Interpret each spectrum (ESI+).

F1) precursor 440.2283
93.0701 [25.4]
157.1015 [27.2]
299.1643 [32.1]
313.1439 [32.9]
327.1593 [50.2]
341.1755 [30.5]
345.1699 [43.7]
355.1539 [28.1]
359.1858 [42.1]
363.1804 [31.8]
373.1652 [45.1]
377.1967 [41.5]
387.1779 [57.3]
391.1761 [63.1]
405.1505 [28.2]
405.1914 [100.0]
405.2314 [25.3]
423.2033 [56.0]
Ion C22H34NO8+, likely [M+NH4]+ of C22H30O8; structure open. Confidence 0.97. Retention 7.5 min.
Peaks:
- 93.0701 C7H9+
- 157.1015 C12H13+
- 299.1643 C19H23O3+
- 313.1439 C19H21O4+
- 327.1593 C20H23O4+
- 341.1755 C21H25O4+ loss of CH9NO4
- 345.1699 C20H25O5+ loss of C2H9NO3
- 355.1539 C21H23O5+ loss of CH11NO3
- 359.1858 C21H27O5+ loss of CH7NO3
- 363.1804 C20H27O6+ loss of C2H7NO2
- 373.1652 C21H25O6+ loss of CH9NO2
- 377.1967 C21H29O6+ loss of CH5NO2
- 391.1761 C21H27O7+ loss of CH7NO
- 405.1914 C22H29O7+ loss of H2O + NH3

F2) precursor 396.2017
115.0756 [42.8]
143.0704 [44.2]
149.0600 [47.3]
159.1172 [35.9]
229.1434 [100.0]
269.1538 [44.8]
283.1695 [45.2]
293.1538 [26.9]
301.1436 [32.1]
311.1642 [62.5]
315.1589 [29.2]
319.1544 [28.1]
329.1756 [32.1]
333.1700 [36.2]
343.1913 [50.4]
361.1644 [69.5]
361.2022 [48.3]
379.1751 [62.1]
Ion C20H30NO7+, likely [M+NH4]+ of C20H26O7; structure open. Confidence 0.99. Retention 7.5 min.
Peaks:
- 115.0756 C6H11O2+
- 143.0704 C7H11O3+
- 149.0600 C9H9O2+
- 159.1172 C12H15+
- 229.1434 C12H21O4+
- 269.1538 C18H21O2+
- 283.1695 C19H23O2+
- 301.1436 C18H21O4+ loss of C2H9NO3
- 315.1589 C19H23O4+ loss of CH7NO3
- 319.1544 C18H23O5+ loss of C2H7NO2
- 333.1700 C19H25O5+ loss of CH5NO2
- 361.1644 C20H25O6+ loss of H2O + NH3
- 379.1751 C20H27O7+ loss of NH3

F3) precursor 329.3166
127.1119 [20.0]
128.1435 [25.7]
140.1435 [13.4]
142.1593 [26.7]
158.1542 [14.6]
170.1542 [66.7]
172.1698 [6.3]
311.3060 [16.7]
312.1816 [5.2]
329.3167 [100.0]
Ion formula C19H41N2O2+; adduct and structure open. Confidence 0.96. Retention 7.5 min.
Peaks:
- 127.1119 C8H15O+
- 128.1435 C8H18N+
- 140.1435 C9H18N+
- 142.1593 C9H20N+
- 158.1542 C9H20NO+
- 170.1542 C10H20NO+
- 172.1698 C10H22NO+
- 311.3060 C19H39N2O+ loss of H2O
- 329.3167 precursor

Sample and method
Source given for the study: Ocean Environmental Samples
Acquired on: Q Exactive
Sample metadata: method: Q Exactive LC-MS
Data set: 220420 PlumesBlooms EnvMetabOrbi
